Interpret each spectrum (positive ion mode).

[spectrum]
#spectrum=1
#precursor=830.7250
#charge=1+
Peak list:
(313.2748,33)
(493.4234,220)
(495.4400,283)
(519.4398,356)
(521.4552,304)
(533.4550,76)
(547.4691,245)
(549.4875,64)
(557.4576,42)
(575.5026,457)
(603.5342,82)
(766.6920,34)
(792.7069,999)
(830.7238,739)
The ion is C52H96NO6+. Class: Glycerolipids. (p = 0.97). tR 593 s.

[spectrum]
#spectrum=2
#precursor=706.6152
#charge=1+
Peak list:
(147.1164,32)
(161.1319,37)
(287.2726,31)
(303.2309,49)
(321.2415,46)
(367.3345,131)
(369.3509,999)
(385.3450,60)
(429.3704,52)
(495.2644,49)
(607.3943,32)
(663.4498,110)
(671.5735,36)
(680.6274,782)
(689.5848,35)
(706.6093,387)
[M+NH4]+ of CE 20:4;O, C47H76O3. (p = 0.91). tR 591 s.

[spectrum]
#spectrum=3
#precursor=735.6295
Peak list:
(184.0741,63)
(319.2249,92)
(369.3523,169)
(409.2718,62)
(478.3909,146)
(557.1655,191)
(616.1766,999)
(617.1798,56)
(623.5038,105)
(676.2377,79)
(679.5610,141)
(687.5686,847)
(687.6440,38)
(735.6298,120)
No confident match or formula. tR 576 s.

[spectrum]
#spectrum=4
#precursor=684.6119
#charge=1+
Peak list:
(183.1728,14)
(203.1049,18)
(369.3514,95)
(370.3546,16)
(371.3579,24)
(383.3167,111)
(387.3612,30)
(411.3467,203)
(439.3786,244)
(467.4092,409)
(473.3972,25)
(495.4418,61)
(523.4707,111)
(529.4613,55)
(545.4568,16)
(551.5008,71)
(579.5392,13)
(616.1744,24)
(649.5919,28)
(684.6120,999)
[M+NH4]+ of TG 38:0, C41H78O6 (rule-based lipid annotation). tR 552 s.

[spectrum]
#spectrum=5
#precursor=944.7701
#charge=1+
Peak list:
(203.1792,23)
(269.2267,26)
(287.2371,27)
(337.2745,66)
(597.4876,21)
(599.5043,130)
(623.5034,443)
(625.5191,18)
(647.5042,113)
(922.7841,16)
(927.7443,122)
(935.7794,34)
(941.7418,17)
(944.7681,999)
triacylglycerol; TG 58:10; C61H98O6; [M+NH4]+. tR 597 s.

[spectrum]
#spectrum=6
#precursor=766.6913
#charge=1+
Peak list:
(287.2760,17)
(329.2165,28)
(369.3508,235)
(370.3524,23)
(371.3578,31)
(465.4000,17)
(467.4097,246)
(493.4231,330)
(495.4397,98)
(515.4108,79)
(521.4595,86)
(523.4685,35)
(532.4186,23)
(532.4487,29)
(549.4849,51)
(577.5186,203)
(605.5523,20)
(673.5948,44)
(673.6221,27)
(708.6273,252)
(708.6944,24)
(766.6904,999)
triacylglycerol; TG 44:1; C47H88O6; [M+NH4]+. tR 593 s.

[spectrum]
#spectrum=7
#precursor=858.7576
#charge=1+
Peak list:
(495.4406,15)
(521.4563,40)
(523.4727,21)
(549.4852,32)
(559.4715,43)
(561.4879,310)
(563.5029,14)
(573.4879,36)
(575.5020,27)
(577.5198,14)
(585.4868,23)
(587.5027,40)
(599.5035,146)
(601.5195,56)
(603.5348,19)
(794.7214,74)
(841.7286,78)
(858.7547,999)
The ion is C54H100NO6+. Class: Glycerolipids. (p = 1.00). tR 608 s.

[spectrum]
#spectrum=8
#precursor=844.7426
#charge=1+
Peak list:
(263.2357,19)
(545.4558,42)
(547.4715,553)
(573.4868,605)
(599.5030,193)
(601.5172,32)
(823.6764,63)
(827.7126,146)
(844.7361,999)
triacylglycerol; TG 50:4; C53H94O6; [M+NH4]+. tR 598 s.

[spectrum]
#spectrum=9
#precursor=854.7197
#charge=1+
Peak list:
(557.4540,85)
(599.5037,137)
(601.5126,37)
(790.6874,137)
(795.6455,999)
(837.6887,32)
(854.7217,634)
Likely formula C54H92O6 ([M+NH4]+, ion C54H96NO6+). (p = 0.90). tR 583 s.

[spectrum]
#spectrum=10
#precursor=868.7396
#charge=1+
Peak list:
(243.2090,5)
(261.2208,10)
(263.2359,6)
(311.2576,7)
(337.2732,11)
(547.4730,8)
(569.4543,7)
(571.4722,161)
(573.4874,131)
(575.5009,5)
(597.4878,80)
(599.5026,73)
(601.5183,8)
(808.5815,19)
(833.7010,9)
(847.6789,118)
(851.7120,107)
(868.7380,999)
Lipid: TG 52:6 (C55H94O6, [M+NH4]+). tR 592 s.

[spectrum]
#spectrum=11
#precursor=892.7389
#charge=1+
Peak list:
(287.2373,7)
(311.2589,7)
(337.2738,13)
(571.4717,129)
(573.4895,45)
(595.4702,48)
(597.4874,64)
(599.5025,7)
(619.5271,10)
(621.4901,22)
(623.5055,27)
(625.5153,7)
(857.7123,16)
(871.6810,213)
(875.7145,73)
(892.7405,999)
triacylglycerol; TG 54:8; C57H94O6; [M+NH4]+. tR 587 s.

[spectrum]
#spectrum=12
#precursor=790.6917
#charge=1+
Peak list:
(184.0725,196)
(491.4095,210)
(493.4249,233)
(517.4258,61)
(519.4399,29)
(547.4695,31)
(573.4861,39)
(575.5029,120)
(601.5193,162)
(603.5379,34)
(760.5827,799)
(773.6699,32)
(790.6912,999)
Level 3: TG 46:3 | C49H88O6 | [M+NH4]+. tR 583 s.

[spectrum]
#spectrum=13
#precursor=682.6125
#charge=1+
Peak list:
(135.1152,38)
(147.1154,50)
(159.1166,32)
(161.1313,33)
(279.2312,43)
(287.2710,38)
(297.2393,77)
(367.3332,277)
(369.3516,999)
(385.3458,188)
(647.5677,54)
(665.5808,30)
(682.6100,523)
[M+NH4]+ of CE 18:2;O, C45H76O3. (p = 0.93). tR 595 s.

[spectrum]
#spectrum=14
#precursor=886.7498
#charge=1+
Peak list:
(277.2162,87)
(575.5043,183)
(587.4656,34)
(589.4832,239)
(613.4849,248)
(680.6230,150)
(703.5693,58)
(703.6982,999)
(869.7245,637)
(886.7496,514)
Ion formula probably C55H100NO7+. tR 555 s.

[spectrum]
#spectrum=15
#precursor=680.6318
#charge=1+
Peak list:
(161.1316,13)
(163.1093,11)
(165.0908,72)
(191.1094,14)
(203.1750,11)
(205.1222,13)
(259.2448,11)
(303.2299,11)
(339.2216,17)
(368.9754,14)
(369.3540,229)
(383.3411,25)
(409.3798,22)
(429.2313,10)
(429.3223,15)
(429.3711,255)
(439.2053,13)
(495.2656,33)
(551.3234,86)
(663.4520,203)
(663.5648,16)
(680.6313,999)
Fragments are those of a cholesteryl ester. Mass fits CE 19:2, C46H78O2, as [M+NH4]+. tR 591 s.

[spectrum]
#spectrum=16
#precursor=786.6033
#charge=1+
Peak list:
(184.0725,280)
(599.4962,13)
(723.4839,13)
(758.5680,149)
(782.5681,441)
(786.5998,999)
[M+H]+ of PC 36:2, C44H84NO8P (rule-based lipid annotation). tR 576 s.

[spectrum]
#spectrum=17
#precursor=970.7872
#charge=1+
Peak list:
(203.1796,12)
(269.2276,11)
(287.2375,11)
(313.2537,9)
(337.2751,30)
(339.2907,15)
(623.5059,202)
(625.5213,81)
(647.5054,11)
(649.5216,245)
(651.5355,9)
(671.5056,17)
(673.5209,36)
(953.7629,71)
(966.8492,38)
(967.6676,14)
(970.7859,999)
The ion is C63H104NO6+. Class: Glycerolipids. (p = 0.99). tR 607 s.

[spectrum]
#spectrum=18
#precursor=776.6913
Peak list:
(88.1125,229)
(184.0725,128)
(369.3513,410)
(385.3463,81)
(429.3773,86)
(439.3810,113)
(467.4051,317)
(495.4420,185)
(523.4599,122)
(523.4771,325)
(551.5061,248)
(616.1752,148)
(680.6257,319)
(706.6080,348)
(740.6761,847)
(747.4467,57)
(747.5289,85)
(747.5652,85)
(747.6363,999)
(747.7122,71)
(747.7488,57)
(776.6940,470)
Unknown. tR 591 s.

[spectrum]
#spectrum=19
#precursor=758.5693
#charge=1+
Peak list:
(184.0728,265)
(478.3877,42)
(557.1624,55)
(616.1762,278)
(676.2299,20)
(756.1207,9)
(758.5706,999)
Fragments are those of a phosphatidylcholine. Mass fits PC 34:2, C42H80NO8P, as [M+H]+. tR 586 s.

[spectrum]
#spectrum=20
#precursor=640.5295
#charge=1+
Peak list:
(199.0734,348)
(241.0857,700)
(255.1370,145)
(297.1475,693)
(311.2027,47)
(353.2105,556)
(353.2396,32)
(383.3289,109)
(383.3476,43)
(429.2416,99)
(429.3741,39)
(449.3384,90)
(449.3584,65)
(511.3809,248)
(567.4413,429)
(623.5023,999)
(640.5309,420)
Likely formula C41H66O4 ([M+NH4]+, ion C41H70NO4+). (p = 0.95). tR 581 s.

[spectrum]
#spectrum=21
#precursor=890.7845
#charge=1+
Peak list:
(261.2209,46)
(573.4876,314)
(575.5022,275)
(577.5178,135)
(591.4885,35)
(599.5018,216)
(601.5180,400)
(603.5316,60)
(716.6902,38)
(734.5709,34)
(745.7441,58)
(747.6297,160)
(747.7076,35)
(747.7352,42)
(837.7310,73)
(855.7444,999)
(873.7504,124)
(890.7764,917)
Likely formula C55H100O7 ([M+NH4]+, ion C55H104NO7+). Class: Glycerolipids. (p = 0.96). tR 558 s.

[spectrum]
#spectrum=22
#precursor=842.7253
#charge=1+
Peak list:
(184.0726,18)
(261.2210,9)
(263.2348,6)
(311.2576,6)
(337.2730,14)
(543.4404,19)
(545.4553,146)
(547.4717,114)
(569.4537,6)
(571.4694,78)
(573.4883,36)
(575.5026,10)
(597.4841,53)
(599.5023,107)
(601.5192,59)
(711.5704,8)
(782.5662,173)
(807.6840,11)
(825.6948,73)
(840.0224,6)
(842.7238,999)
triacylglycerol; TG 50:5; C53H92O6; [M+NH4]+. tR 589 s.

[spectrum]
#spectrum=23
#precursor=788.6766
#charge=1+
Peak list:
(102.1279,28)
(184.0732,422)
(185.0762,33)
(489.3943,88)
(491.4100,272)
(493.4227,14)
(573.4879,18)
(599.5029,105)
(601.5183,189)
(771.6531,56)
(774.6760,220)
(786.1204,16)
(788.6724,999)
triacylglycerol; TG 46:4; C49H86O6; [M+NH4]+. tR 569 s.

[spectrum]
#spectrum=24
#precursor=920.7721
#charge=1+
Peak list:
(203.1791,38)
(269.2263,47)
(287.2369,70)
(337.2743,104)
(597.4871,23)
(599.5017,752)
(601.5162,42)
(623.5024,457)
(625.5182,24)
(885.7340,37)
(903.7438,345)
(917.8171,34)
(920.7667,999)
Lipid: TG 56:8 (C59H98O6, [M+NH4]+). tR 601 s.

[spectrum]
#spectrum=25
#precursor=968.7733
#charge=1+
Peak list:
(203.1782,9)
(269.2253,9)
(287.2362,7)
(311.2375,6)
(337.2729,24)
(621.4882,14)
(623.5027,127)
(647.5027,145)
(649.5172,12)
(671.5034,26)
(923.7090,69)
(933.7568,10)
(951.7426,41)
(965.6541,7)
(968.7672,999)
Lipid: TG 60:12 (C63H98O6, [M+NH4]+). tR 594 s.

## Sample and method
Organism or sample type: Mus musculus
Study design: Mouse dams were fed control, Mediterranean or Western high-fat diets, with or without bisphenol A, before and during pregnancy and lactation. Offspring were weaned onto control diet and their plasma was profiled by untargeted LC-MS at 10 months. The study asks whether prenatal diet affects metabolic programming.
Sample: treatment: maternal Mediterranean high-fat diet, no BPA; material: plasma; time: 10 months
Study: Metabolomics Workbench ST000670 - GNPS - Exposure to high fat diets and bisphenol
Keywords: Metabolomics Workbench, ST000670, MS analysis
